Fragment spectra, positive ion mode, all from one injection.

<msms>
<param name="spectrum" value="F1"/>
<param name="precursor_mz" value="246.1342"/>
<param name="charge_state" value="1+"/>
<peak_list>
  <pt x="246.1325" int="9" ann="C11H20NO5+ precursor"/>
  <pt x="210.1128" int="6" ann="C11H16NO3+ (2 H2O lost)"/>
  <pt x="201.1295" int="10"/>
  <pt x="200.1281" int="100" ann="C10H18NO3+ (CH2O2 lost)"/>
  <pt x="182.1169" int="29" ann="C10H16NO2+ (CH2O2 + H2O lost)"/>
  <pt x="164.1043" int="7"/>
  <pt x="158.0947" int="6"/>
  <pt x="157.0077" int="6"/>
  <pt x="144.0638" int="7"/>
  <pt x="132.0633" int="10"/>
  <pt x="131.0583" int="46"/>
  <pt x="128.1069" int="10" ann="C7H14NO+ (C4H6O4 lost)"/>
  <pt x="126.0551" int="8" ann="C6H8NO2+ (C5H12O3 lost)"/>
  <pt x="114.0548" int="10" ann="C5H8NO2+ (C6H12O3 lost)"/>
  <pt x="109.0717" int="11"/>
  <pt x="102.0556" int="7" ann="C4H8NO2+ (C7H12O3 lost)"/>
  <pt x="100.0210" int="21"/>
  <pt x="99.0462" int="13"/>
  <pt x="98.0971" int="6" ann="C6H12N+ (C5H8O5 lost)"/>
  <pt x="97.0296" int="8"/>
  <pt x="88.0366" int="7"/>
  <pt x="87.0315" int="53"/>
  <pt x="87.0036" int="7"/>
  <pt x="86.0965" int="38" ann="C5H12N+ (C6H8O5 lost)"/>
  <pt x="86.0619" int="8"/>
  <pt x="84.0816" int="44" ann="C5H10N+ (C6H10O5 lost)"/>
  <pt x="84.0463" int="8"/>
  <pt x="81.0710" int="6"/>
</peak_list>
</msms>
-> The ion is C11H20NO5+. Class: Carboxylic acids and derivatives. RT = 0.9 min.
Possible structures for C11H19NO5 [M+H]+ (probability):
- CC(C)CC(C(=O)O)N1CC(O)CC1C(=O)O 0.11
- something else 0.89

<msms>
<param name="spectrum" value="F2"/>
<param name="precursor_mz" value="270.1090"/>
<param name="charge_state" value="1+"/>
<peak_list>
  <pt x="270.1088" int="100" ann="C11H16N3O5+ precursor"/>
  <pt x="253.1307" int="5"/>
  <pt x="253.0970" int="6"/>
  <pt x="252.1246" int="14"/>
  <pt x="252.0972" int="55" ann="C11H14N3O4+ (H2O lost)"/>
  <pt x="242.1154" int="9"/>
  <pt x="225.1024" int="12"/>
  <pt x="224.1034" int="68" ann="C10H14N3O3+ (CH2O2 lost)"/>
  <pt x="207.0962" int="7"/>
  <pt x="206.0931" int="90" ann="C10H12N3O2+ (CH2O2 + H2O lost)"/>
  <pt x="196.1104" int="11"/>
  <pt x="178.0986" int="28" ann="C9H12N3O+ (C2H4O4 lost)"/>
  <pt x="164.0824" int="30" ann="C8H10N3O+ (C3H6O4 lost)"/>
  <pt x="153.0783" int="6"/>
  <pt x="152.0812" int="32" ann="C7H10N3O+ (C4H6O4 lost)"/>
  <pt x="152.0573" int="21" ann="C7H8N2O2+•"/>
  <pt x="149.0059" int="11"/>
  <pt x="148.0056" int="6"/>
  <pt x="141.0665" int="17" ann="C6H9N2O2+ (C5H7NO3 lost)"/>
  <pt x="132.0677" int="11" ann="C8H8N2+•"/>
  <pt x="121.0646" int="53" ann="C8H9O+ (C3H7N3O4 lost)"/>
  <pt x="112.0725" int="7"/>
  <pt x="103.0562" int="7"/>
  <pt x="100.0783" int="5"/>
  <pt x="95.0602" int="14" ann="C5H7N2+ (C6H9NO5 lost)"/>
  <pt x="86.0971" int="6" ann="C5H12N+ (C6H4N2O5 lost)"/>
  <pt x="84.0796" int="7"/>
  <pt x="84.0443" int="17" ann="C4H6NO+ (C7H10N2O4 lost)"/>
</peak_list>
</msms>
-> Tentative composition C11H16N3O5+. Another ion of the same compound would help confirm this. RT = 1.0 min

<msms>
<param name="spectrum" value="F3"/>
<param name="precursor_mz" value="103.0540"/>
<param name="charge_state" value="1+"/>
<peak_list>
  <pt x="103.0542" int="65" ann="C8H7+ precursor"/>
  <pt x="95.0489" int="11"/>
  <pt x="81.0366" int="5"/>
  <pt x="78.0420" int="10"/>
  <pt x="77.0384" int="100" ann="C6H5+ (C2H2 lost)"/>
  <pt x="76.0305" int="7"/>
  <pt x="75.0208" int="4"/>
</peak_list>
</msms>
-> The ion is C8H7+. RT = 1.1 min

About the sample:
Source: Bifidobacterium adolescentis
Acquired on: maXis
Run details: strain: Bifidobacterium adolescentis L2_32; time: 72 h anaerobic incubation; extract: methanol; medium: fecal culture medium with bile salts; material: bacterial culture; method: polar C18 reverse phase, positive ESI, maXis Q-ToF
Title: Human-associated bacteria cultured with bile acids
